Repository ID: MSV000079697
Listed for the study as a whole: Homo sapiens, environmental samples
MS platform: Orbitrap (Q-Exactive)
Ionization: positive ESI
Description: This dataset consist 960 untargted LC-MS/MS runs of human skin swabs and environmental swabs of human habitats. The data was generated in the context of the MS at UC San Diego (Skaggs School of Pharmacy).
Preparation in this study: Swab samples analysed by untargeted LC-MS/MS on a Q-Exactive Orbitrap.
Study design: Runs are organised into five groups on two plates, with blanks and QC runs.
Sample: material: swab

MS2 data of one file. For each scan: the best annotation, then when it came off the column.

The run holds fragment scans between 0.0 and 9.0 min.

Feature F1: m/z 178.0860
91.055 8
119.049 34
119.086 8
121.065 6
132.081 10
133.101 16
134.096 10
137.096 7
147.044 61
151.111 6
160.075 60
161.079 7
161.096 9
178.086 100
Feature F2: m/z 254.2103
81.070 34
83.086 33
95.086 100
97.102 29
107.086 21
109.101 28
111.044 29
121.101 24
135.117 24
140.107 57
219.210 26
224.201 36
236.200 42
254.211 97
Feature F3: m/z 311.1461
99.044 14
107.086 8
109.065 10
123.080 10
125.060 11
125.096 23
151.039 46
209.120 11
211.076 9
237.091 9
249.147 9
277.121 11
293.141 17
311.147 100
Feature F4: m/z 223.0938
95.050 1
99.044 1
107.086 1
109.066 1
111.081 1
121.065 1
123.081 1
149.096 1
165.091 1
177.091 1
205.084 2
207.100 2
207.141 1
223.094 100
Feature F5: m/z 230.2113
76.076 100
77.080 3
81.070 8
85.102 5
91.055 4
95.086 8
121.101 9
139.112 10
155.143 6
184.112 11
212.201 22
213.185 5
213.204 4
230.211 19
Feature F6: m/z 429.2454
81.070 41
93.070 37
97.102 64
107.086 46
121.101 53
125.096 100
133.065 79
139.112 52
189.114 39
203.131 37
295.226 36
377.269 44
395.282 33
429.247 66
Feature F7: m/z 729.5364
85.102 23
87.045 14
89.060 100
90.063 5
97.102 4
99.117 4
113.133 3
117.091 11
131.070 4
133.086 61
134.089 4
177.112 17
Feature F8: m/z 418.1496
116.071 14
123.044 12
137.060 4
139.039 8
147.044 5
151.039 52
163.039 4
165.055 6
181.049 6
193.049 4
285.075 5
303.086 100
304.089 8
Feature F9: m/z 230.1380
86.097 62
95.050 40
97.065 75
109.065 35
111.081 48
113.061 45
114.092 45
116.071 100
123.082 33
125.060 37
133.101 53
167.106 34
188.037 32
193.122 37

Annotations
F1 (178.0860): Ion C10H12NO2+, likely [M+H]+ of C10H11NO2; structure open. RT 1.7 min.
Fragment ions: 178.086 C10H12NO2+ (precursor) | 160.075 C10H10NO+ | 147.044 C9H7O2+ | 134.096 C9H12N+ | 132.081 C9H10N+ | 121.065 C8H9O+ | 119.086 C9H11+ | 119.049 C8H7O+ | 91.055 C7H7+
F2 (254.2103): The ion is C15H28NO2+. RT 5.3 min.
Fragment ions: 254.211 C15H28NO2+ (precursor) | 236.200 C15H26NO+ | 224.201 C14H26NO+ | 140.107 C8H14NO+ | 135.117 C10H15+ | 111.044 C6H7O2+ | 109.101 C8H13+ | 107.086 C8H11+ | 97.102 C7H13+ | 95.086 C7H11+ | 83.086 C6H11+ | 81.070 C6H9+
F3 (311.1461): The ion is C14H24NaO6+. This ion alone may not settle the call. (p = 0.91). RT 2.3 min.
Fragment ions: 311.147 C14H24NaO6+ (precursor) | 249.147 C13H22NaO3+ | 151.039 C8H7O3+ | 125.060 C7H9O2+ | 109.065 C7H9O+ | 107.086 C8H11+ | 99.044 C5H7O2+
F4 (223.0938): Ion C10H16NaO4+, likely [M+Na]+ of C10H16O4; structure open. (p = 0.91). RT 1.6 min.
Fragment ions: 223.094 C10H16NaO4+ (precursor) | 205.084 C10H14NaO3+ | 165.091 C10H13O2+ | 121.065 C8H9O+ | 111.081 C7H11O+ | 107.086 C8H11+ | 99.044 C5H7O2+ | 95.050 C6H7O+
F5 (230.2113): Level 3: related to the [M+H]+ ion of Lauric isopropanolamide, CCCCCCCCCCCC(=O)NCC(C)O, with -C2H4 (-28.0313 Da). That gives C13H27NO2 ([M+H]+). The formula is firmer than the structure. RT 4.4 min.
Fragment ions: 230.211 C13H28NO2+ (precursor) | 213.185 C13H25O2+ | 212.201 C13H26NO+ | 155.143 C10H19O+ | 95.086 C7H11+ | 85.102 C6H13+ | 81.070 C6H9+ | 76.076 C3H10NO+
F6 (429.2454): The ion is C22H37O8+. (p = 0.98). RT 4.2 min.
Fragment ions: 429.247 C22H37O8+ (precursor) | 295.226 C18H31O3+ | 139.112 C9H15O+ | 133.065 C9H9O+ | 107.086 C8H11+ | 97.102 C7H13+ | 93.070 C7H9+ | 81.070 C6H9+
F7 (729.5364): The ion is C37H77O13+. Class: Organooxygen compounds. (p = 0.96). RT 5.5 min.
Fragment ions: 177.112 C8H17O4+ | 133.086 C6H13O3+ | 131.070 C6H11O3+ | 117.091 C6H13O2+ | 89.060 C4H9O2+ | 87.045 C4H7O2+ | 85.102 C6H13+
F8 (418.1496): Ion C21H24NO8+, likely [M+H]+ of C21H23NO8; structure open. Class: Flavonoids. (p = 0.98). RT 1.9 min.
Possible structures for C21H23NO8 [M+H]+ (probability): O=C(O)C1CCCN1Cc1c(O)cc(O)c2c1OC(c1ccc(O)c(O)c1)C(O)C2 (in silico): 0.17 | not listed: 0.83
Fragment ions: 303.086 C16H15O6+ | 285.075 C16H13O5+ | 193.049 C10H9O4+ | 181.049 C9H9O4+ | 165.055 C9H9O3+ | 151.039 C8H7O3+ | 147.044 C9H7O2+ | 139.039 C7H7O3+ | 137.060 C8H9O2+ | 123.044 C7H7O2+ | 116.071 C5H10NO2+
F9 (230.1380): The ion is C11H20NO4+. RT 1.1 min.
Fragment ions: 167.106 C10H15O2+ | 133.101 C10H13+ | 125.060 C7H9O2+ | 111.081 C7H11O+ | 109.065 C7H9O+ | 97.065 C6H9O+ | 95.050 C6H7O+
